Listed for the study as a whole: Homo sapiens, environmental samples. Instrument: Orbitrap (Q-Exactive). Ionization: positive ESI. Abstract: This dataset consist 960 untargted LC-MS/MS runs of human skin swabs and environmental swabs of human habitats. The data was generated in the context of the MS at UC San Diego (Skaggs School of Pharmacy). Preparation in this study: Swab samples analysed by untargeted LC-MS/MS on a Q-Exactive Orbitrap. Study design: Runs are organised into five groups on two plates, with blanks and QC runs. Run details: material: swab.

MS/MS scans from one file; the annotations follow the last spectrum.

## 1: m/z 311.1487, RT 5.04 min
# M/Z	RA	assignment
311.1485	684	C16H23O6+ precursor
294.2144	90
293.2107	369
293.1386	165	C16H21O5+ (H2O lost)
282.2786	65
275.1999	55
275.1279	60	C16H19O4+ (2 H2O lost)
268.2632	271
240.0944	129
239.0911	999	C12H15O5+ (C4H8O lost)
221.0807	313	C12H13O4+ (C4H10O2 lost)
191.0337	154
137.0960	43	C9H13O+
125.0961	47
111.0807	44	C7H11O+
109.1015	57	C8H13+
107.0858	52	C8H11+
99.0808	54	C6H11O+
95.0860	91	C7H11+
93.0704	45	C7H9+
85.0653	64	C5H9O+
81.0704	64	C6H9+
## 2: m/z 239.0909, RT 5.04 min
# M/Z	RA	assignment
239.0913	929	C12H15O5+ precursor
222.0841	163
221.0808	999	C12H13O4+ (H2O lost)
203.0702	190	C12H11O3+ (2 H2O lost)
193.1223	165
183.0289	85	C8H7O5+ (C4H8 lost)
179.0702	230	C10H11O3+ (C2H4O2 lost)
179.0340	256	C9H7O4+ (C3H8O lost)
175.0753	148	C11H11O2+ (CH2O2 + H2O lost)
169.0497	55	C8H9O4+ (C4H6O lost)
168.0372	86
167.0339	917	C8H7O4+ (C4H8O lost)
155.0339	93	C7H7O4+ (C5H8O lost)
139.0390	64	C7H7O3+
119.0858	68	C9H11+
105.0339	96	C7H5O+
95.0861	68	C7H11+
95.0496	82	C6H7O+
93.0704	55	C7H9+
83.0861	105	C6H11+
81.0705	88	C6H9+
81.0341	137	C5H5O+
## 3: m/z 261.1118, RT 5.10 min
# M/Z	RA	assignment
243.2105	194
206.0529	137
205.0495	999	C11H9O4+ (C4H8 lost)
203.1795	185
201.1636	65
195.0288	57
187.1481	81
173.1324	48	C13H17+ (C2O4 lost)
161.1324	70	C12H17+ (C3O4 lost)
159.1167	70	C12H15+
147.1167	109	C11H15+
145.1010	62	C11H13+
135.1168	76
133.1013	126
121.1014	96
119.0858	72	C9H11+
109.1015	119	C8H13+
107.0858	93	C8H11+
105.0703	69	C8H9+
95.0860	112	C7H11+
93.0713	114
81.0705	80	C6H9+
## 4: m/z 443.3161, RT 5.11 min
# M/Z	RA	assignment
408.2974	400
407.2943	999	C28H39O2+ (2 H2O lost)
380.2647	220
379.2617	577	C26H35O2+ (C2H8O2 lost)
363.2531	289	C22H35O4+ (C6H8 lost)
217.1467	213
193.1254	222
175.1117	230	C12H15O+
147.1169	201	C11H15+
145.1012	213	C11H13+
133.1013	258
125.0978	222
121.1028	213
119.0858	203	C9H11+
109.1028	264
107.0859	334	C8H11+
99.0446	244	C5H7O2+
95.0860	313	C7H11+
93.0714	238
85.0654	183	C5H9O+
83.0861	174	C6H11+
81.0705	286	C6H9+
## 5: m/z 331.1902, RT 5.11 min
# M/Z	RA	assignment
331.1898	111	C20H27O4+ precursor
314.1828	51
313.1794	189	C20H25O3+ (H2O lost)
295.1689	62	C20H23O2+ (2 H2O lost)
261.1482	100	C16H21O3+ (C4H6O lost)
244.1411	20
243.1378	88	C16H19O2+ (C4H8O2 lost)
201.1273	66	C14H17O+
195.0652	21
173.1323	22
150.0630	75
149.1324	31
149.0596	999	C9H9O2+
105.0338	89	C7H5O+
## 6: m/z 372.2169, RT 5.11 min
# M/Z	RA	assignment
372.2168	999	C22H30NO4+ precursor
354.2062	17
331.1870	42
330.2060	40	C20H28NO3+ (C2H2O lost)
314.1830	105
313.1793	379	C20H25O3+ (C2H5NO lost)
296.1721	32
295.1690	114	C20H23O2+ (C2H7NO2 lost)
285.1844	21
272.1361	19
271.1327	92	C17H19O3+
267.1743	25	C19H23O+
253.1221	60	C17H17O2+
243.1378	46	C16H19O2+
239.1063	17
225.1272	45	C16H17O+
202.1307	88
201.1273	521	C14H17O+
173.1324	69	C13H17+
159.0804	53	C11H11O+
131.0857	19
95.0860	24	C7H11+
## 7: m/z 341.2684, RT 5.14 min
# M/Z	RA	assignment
295.2264	736	C18H31O3+ (C2H6O lost)
285.0757	633
282.2787	777
277.2163	599	C18H29O2+ (C2H8O2 lost)
183.0289	325
165.0183	352
153.0910	299	C9H13O2+
141.1274	313	C9H17O+
137.0962	318	C9H13O+
135.1170	384	C10H15+
133.1013	371
125.0961	417
121.1013	471
119.0857	343	C9H11+
109.1015	836	C8H13+
107.0859	546	C8H11+
99.0809	456	C6H11O+
97.1016	400	C7H13+
95.0860	999	C7H11+
93.0704	442	C7H9+
83.0861	378	C6H11+
81.0705	799	C6H9+
## 8: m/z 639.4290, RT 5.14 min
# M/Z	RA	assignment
621.4198	374
257.1535	420	C17H21O2+
193.1588	999	C13H21O+
175.1480	430	C13H19+
175.0753	467	C11H11O2+
151.1118	482	C10H15O+
149.0982	377
147.1169	454	C11H15+
137.1342	383
135.1186	513
133.1013	535
125.0962	518
123.0808	523
121.1013	717
119.0857	583	C9H11+
109.1015	811	C8H13+
109.0651	548	C7H9O+
107.0859	958	C8H11+
105.0714	380
95.0860	931	C7H11+
93.0704	599	C7H9+
81.0704	607	C6H9+
## 9: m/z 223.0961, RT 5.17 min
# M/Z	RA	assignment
223.0964	335	C12H15O4+ precursor
207.0651	126	C11H11O4+ (CH4 lost)
205.0858	47	C12H13O3+ (H2O lost)
168.0371	111
167.0339	999	C8H7O4+ (C4H8 lost)
161.0598	23
155.0337	29
139.0389	40
95.0860	31
81.0705	28
## 10: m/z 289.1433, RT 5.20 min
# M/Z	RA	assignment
289.1432	439	C17H21O4+ precursor
235.0597	26
234.0839	179
233.0806	999	C13H13O4+ (C4H8 lost)
## 11: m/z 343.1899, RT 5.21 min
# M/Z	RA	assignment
343.1899	999	C21H27O4+ precursor
325.1793	426	C21H25O3+ (H2O lost)
309.2416	192
287.1271	235	C17H19O4+ (C4H8 lost)
279.1962	184
277.2159	293
275.1275	502	C16H19O4+ (C5H8 lost)
259.1328	281	C16H19O3+ (C5H8O lost)
257.1171	311	C16H17O3+ (C5H10O lost)
241.1222	273	C16H17O2+
203.1275	351	C10H19O4+
199.1115	313	C14H15O+
125.0962	406
109.1015	223	C8H13+
107.0858	248	C8H11+
99.0808	328	C6H11O+
97.1016	288	C7H13+
95.0860	288	C7H11+
95.0496	726	C6H7O+
93.0703	257	C7H9+
85.0653	424	C5H9O+
81.0705	304	C6H9+
## 12: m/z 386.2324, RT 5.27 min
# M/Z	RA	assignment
386.2325	999	C23H32NO4+ precursor
345.2016	35
344.2220	57	C21H30NO3+ (C2H2O lost)
328.1985	116
327.1952	394	C21H27O3+ (C2H5NO lost)
310.1879	24
309.1845	69	C21H25O2+ (C2H7NO2 lost)
299.2000	16
286.1516	29
285.1481	128	C18H21O3+
271.1327	32	C17H19O3+
267.1378	28	C18H19O2+
253.1220	18
243.1379	64	C16H19O2+
225.1272	45	C16H17O+
202.1307	77
201.1274	475	C14H17O+
173.1325	68	C13H17+
159.0804	56	C11H11O+
131.0855	18
95.0860	21	C7H11+
85.0654	45	C5H9O+
## 13: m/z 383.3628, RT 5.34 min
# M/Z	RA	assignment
383.3629	117	C23H47N2O2+ precursor
324.3165	23
323.3134	286
322.3102	999	C21H40NO+ (C2H7NO lost)
## 14: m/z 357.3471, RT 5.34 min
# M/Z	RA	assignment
357.3472	114	C21H45N2O2+ precursor
298.3011	21
297.2979	268
296.2947	999	C19H38NO+ (C2H7NO lost)
## 15: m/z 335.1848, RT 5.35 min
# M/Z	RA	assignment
291.1955	27
289.2159	44
279.1224	21
267.1225	83	C14H19O5+ (C5H8 lost)
224.1000	20
223.0964	154	C12H15O4+
212.0634	131
211.0601	999	C10H11O5+
194.0529	25
193.0496	213	C10H9O4+
169.0496	27
167.0339	117	C8H7O4+
127.0755	22
109.1014	27
107.0859	27
95.0860	32
93.0704	21
89.0602	34
81.0705	30
## 16: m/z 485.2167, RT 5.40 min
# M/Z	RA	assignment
467.2056	390	C27H31O7+ (H2O lost)
449.1953	474	C27H29O6+ (2 H2O lost)
399.1427	260	C22H23O7+ (C5H10O lost)
397.1647	393	C23H25O6+ (C4H8O2 lost)
381.1316	196
371.1487	380	C21H23O6+
353.1371	229	C21H21O5+
329.1014	209	C18H17O6+
301.1065	225	C17H17O5+
245.0807	397	C14H13O4+
219.1015	236	C13H15O3+
193.0859	999	C11H13O3+
167.0703	215	C9H11O3+
165.0911	210	C10H13O2+
137.0597	217	C8H9O2+
133.0861	289
107.0858	212	C8H11+
97.0652	214	C6H9O+
95.0860	234	C7H11+
93.0704	253	C7H9+
89.0602	448
81.0705	233	C6H9+
## 17: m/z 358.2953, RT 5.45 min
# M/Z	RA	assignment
297.2979	92
296.2946	193	C19H38NO+ (CH2O3 lost)
277.2162	223	C18H29O2+ (C2H11NO2 lost)
173.1174	288	C9H17O3+
163.0753	999	C10H11O2+
155.1066	122	C9H15O2+
149.1325	91	C11H17+
147.1168	86	C11H15+
139.1117	105	C9H15O+
135.1169	99	C10H15+
133.1012	88
121.1014	129
119.0858	101	C9H11+
109.1015	290	C8H13+
107.0859	136	C8H11+
105.0339	361	C7H5O+
97.1017	85	C7H13+
95.0860	175	C7H11+
93.0704	172	C7H9+
83.0861	97	C6H11+
81.0705	217	C6H9+
79.0548	95	C6H7+
## 18: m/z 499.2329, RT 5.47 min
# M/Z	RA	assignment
481.2220	376	C28H33O7+ (H2O lost)
464.2143	165
463.2114	435	C28H31O6+ (2 H2O lost)
413.1588	276	C23H25O7+ (C5H10O lost)
397.1646	429	C23H25O6+
395.1484	163	C23H23O6+
385.1645	361	C22H25O6+
379.1548	183	C23H23O5+
375.1076	241	C19H19O8+
367.1538	198	C22H23O5+
329.1014	207	C18H17O6+
301.1066	250	C17H17O5+
283.0963	163	C17H15O4+
245.0807	346	C14H13O4+
219.1012	163	C13H15O3+
209.0807	167	C11H13O4+
193.0860	999	C11H13O3+
167.0704	224	C9H11O3+
165.0912	174	C10H13O2+
137.0598	174	C8H9O2+
85.0654	266	C5H9O+
81.0705	187	C6H9+
## 19: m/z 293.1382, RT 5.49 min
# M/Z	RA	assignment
293.1384	340	C16H21O5+ precursor
275.1276	83	C16H19O4+ (H2O lost)
265.1435	23
257.1171	21
251.0915	36
239.0910	273	C12H15O5+ (C4H6 lost)
237.0754	22
224.0997	159
223.0964	999	C12H15O4+ (C4H6O lost)
221.0809	58	C12H13O4+ (C4H8O lost)
168.0372	92
167.0339	880	C8H7O4+
155.0339	43	C7H7O4+
149.0233	58	C8H5O3+
139.0389	22
127.1119	90	C8H15O+
109.1015	55	C8H13+
95.0859	31
85.0653	30
81.0704	30
## 20: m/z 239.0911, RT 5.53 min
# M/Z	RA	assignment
239.0912	884	C12H15O5+ precursor
222.0841	168
221.0808	999	C12H13O4+ (H2O lost)
206.0572	36
204.0736	38
203.0702	239	C12H11O3+ (2 H2O lost)
200.2009	40
197.0443	34
193.0860	33
183.0288	165	C8H7O5+ (C4H8 lost)
180.0735	36
180.0373	36
179.0701	244	C10H11O3+ (C2H4O2 lost)
179.0339	304	C9H7O4+ (C3H8O lost)
175.0753	190	C11H11O2+ (CH2O2 + H2O lost)
169.0494	73	C8H9O4+ (C4H6O lost)
161.0597	39
157.0649	34
147.0804	72	C10H11O+ (C2H4O4 lost)
129.0700	40
119.0857	36
119.0494	42	C8H7O+

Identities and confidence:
1 (311.1487): Composition C16H23O6+; not identified further.
2 (239.0909): Composition C12H15O5+; not identified further. Estimated probability 0.97.
3 (261.1118): Composition C15H17O4+; not identified further. Estimated probability 0.93.
4 (443.3161): Composition C28H43O4+; not identified further. Estimated probability 0.97.
5 (331.1902): Composition C20H27O4+; not identified further. Estimated probability 0.99.
6 (372.2169): Ion formula probably C22H30NO4+.
7 (341.2684): Likely formula C20H36O4 ([M+H]+, ion C20H37O4+). Estimated probability 0.92.
8 (639.4290): Level 4: C39H58O7 | [M+H]+.
9 (223.0961): Likely formula C12H14O4 ([M+H]+, ion C12H15O4+). Estimated probability 0.93.
10 (289.1433): Composition C17H21O4+; not identified further. Estimated probability 0.95.
11 (343.1899): Composition C21H27O4+; not identified further. Estimated probability 0.97.
12 (386.2324): Composition C23H32NO4+; not identified further.
13 (383.3628): Likely formula C23H46N2O2 ([M+H]+, ion C23H47N2O2+). Estimated probability 0.97.
Chance of each structure for C23H46N2O2 [M+H]+: 34% CCCCCCCCC=CCCCCCCCC(=O)NCCC[N+](C)(C)[O-]; 66% not listed
14 (357.3471): Likely formula C21H44N2O2 ([M+H]+, ion C21H45N2O2+).
Chance of each structure for C21H44N2O2 [M+H]+: 26% 3-(hexadecanoylamino)-N,N-dimethylpropan-1-amine oxide, CCCCCCCCCCCCCCCC(=O)NCCC[N+](C)(C)[O-]; 3% N-[3-(2-hydroxyethylamino)propyl]hexadecanamide, CCCCCCCCCCCCCCCC(=O)NCCCNCCO; 71% not listed
15 (335.1848): Composition C19H27O5+; not identified further. Estimated probability 0.93.
16 (485.2167): Ion formula probably C27H33O8+.
17 (358.2953): Ion formula probably C20H40NO4+. Estimated probability 0.78.
18 (499.2329): Composition C28H35O8+; not identified further. Estimated probability 0.98.
19 (293.1382): Composition C16H21O5+; not identified further. Estimated probability 0.98.
20 (239.0911): Composition C12H15O5+; not identified further. Estimated probability 1.00.
